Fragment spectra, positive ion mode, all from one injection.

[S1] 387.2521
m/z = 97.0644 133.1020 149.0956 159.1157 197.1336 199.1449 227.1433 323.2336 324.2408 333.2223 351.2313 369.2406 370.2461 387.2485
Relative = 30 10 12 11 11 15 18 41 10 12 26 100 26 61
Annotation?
Likely formula C24H34O4 ([M+H]+, ion C24H35O4+). Estimated probability 0.90. Eluted at 4.7 min.
Peaks:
  369.2406 = C24H33O3+ loss of H2O
  351.2313 = C24H31O2+ loss of 2 H2O
  323.2336 = C23H31O+ loss of CH2O2 + H2O
  159.1157 = C12H15+
  149.0956 = C10H13O+
  97.0644 = C6H9O+
Ranked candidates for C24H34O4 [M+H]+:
  3,12-Dioxochol-4-en-24-oic Acid, CC(CCC(=O)O)C1CCC2C3CCC4=CC(=O)CCC4(C)C3CC(=O)C12C 0.40
  CC12CCC(=O)C=C1CCC1C2CCC2(C)C1C1CCC1C2(O)CCC(=O)O 0.03
  none of these 0.57

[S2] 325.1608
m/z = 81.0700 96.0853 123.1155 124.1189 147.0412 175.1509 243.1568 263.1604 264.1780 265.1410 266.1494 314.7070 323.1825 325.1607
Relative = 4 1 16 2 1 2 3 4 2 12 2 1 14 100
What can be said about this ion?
Likely formula C15H26O6 ([M+Na]+, ion C15H26NaO6+). Estimated probability 0.94. Eluted at 5.0 min.
Peaks:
  325.1607 = C15H26NaO6+ precursor
  266.1494 = C15H22O4+•
  263.1604 = C14H24NaO3+ loss of CH2O3
  243.1568 = C13H23O4+ loss of C2H3NaO2
  147.0412 = C7H8NaO2+ loss of C8H18O4
  123.1155 = C9H15+
  81.0700 = C6H9+
Ranked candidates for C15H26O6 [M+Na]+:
  2,2-bis(acetyloxymethyl)heptyl acetate, CCCCCC(COC(C)=O)(COC(C)=O)COC(C)=O 0.08
  (3,6-diacetyloxy-2,4-dimethylheptyl) acetate, CC(=O)OCC(C)C(OC(C)=O)C(C)CC(C)OC(C)=O 0.08
  none of these 0.84

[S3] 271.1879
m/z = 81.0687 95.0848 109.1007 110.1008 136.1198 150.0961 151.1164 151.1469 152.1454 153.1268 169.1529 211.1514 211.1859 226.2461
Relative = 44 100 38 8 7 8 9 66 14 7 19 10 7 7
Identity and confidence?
Likely formula C15H26O4 ([M+H]+, ion C15H27O4+). Estimated probability 0.90. Eluted at 5.8 min.
Peaks:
  153.1268 = C10H17O+ loss of C5H10O3
  151.1469 = C11H19+ loss of C4H8O4
  109.1007 = C8H13+ loss of C7H14O4
  95.0848 = C7H11+ loss of C8H16O4
  81.0687 = C6H9+ loss of C9H18O4
Ranked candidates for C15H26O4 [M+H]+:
  [(Z)-2-acetyloxyundec-5-enyl] acetate, CCCCCC=CCCC(COC(C)=O)OC(C)=O 0.08
  CC(=O)OCCC1C(C)(C)CCCC1(C)OC(C)=O 0.04
  CCCCCC=CCC(CCOC(C)=O)OC(C)=O (in silico) 0.03
  none of these 0.85

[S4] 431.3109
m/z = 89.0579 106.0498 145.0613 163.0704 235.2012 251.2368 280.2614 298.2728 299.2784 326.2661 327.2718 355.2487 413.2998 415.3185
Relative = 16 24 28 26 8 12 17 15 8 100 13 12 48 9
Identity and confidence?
Likely formula C22H42N2O6 ([M+H]+, ion C22H43N2O6+). Estimated probability 0.94. Eluted at 5.8 min.
Peaks:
  413.2998 = C22H41N2O5+ loss of H2O
  326.2661 = C19H36NO3+ loss of C3H7NO3
  298.2728 = C18H36NO2+ loss of C4H7NO4
  280.2614 = C18H34NO+ loss of C4H9NO5
  251.2368 = C17H31O+ loss of C5H12N2O5
  235.2012 = C11H27N2O3+ loss of C11H16O3
  163.0704 = C5H11N2O4+
  106.0498 = C3H8NO3+
Ranked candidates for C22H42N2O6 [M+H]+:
  N-3-hydroxy-13-methyl-hexadecanoyl glycyl-serine, CC(C)CCCCCCCCCCCC(O)CC(=O)NCC(=O)NC(CO)C(=O)O 0.46
  CCCCCCCCCCCCCCC(O)CC(=O)NCC(=O)NC(CO)C(=O)O (in silico) 0.04
  none of these 0.50

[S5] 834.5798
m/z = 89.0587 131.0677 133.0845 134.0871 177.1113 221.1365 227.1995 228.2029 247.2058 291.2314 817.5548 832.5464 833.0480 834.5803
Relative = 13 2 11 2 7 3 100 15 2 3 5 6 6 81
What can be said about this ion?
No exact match. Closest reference: *OCC(COP(=O)(O)OCC(CO)O*)O* with * = 3 chains, 42:2 in total ([M+NH4]+ 890.6481), shifted by -56.0626 (-C4H8). 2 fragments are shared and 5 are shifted. Formula C44H81O11P, [M+NH4]+. The formula is firmer than the structure. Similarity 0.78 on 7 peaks. Eluted at 6.2 min.
Peaks:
  834.5803 = C44H85NO11P+ precursor
  227.1995 = C14H27O2+

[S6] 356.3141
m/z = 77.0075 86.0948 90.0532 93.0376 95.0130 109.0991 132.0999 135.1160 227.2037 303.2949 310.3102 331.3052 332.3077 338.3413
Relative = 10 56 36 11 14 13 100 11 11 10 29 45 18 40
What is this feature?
The ion is C21H42NO3+. Estimated probability 0.99. Eluted at 7.1 min.
Peaks:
  310.3102 = C20H40NO+ loss of CH2O2
  135.1160 = C10H15+
  132.0999 = C6H14NO2+
  95.0130 = C5H3O2+
  86.0948 = C5H12N+
Ranked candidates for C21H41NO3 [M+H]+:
  3-methyl-2-(pentadecanoylamino)pentanoic acid, CCCCCCCCCCCCCCC(=O)NC(C(=O)O)C(C)CC 0.09
  none of these 0.91

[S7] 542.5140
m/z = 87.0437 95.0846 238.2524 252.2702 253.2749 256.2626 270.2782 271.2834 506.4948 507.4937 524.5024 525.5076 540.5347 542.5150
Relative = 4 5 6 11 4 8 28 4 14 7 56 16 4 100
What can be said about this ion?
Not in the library, but it fragments like Cer 34:0;O3 offset by -14.0157 = -CH2. 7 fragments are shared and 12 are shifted. So [M+H]+ of C33H67NO4. The scaffold is a hypothesis. Eluted at 9.0 min.
Peaks:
  542.5150 = C33H68NO4+ precursor
  524.5024 = C33H66NO3+ loss of H2O
  270.2782 = C17H36NO+
  95.0846 = C7H11+

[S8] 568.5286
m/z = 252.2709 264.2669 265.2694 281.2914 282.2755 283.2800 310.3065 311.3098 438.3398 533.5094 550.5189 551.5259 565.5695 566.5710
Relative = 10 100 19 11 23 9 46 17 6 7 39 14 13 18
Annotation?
Likely formula C35H69NO4 ([M+H]+, ion C35H70NO4+). Estimated probability 0.95. Eluted at 9.4 min.
Peaks:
  550.5189 = C35H68NO3+ loss of H2O
  310.3065 = C20H40NO+
  282.2755 = C18H36NO+
  264.2669 = C18H34N+

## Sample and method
Sample origin: Homo sapiens
MS platform: maXis impact HD
Method: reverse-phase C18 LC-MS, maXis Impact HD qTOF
Material: stool (fecal swab)
Extract: 90% ethanol-water
Study: American Gut Phase 1 - Metabolomics
MassIVE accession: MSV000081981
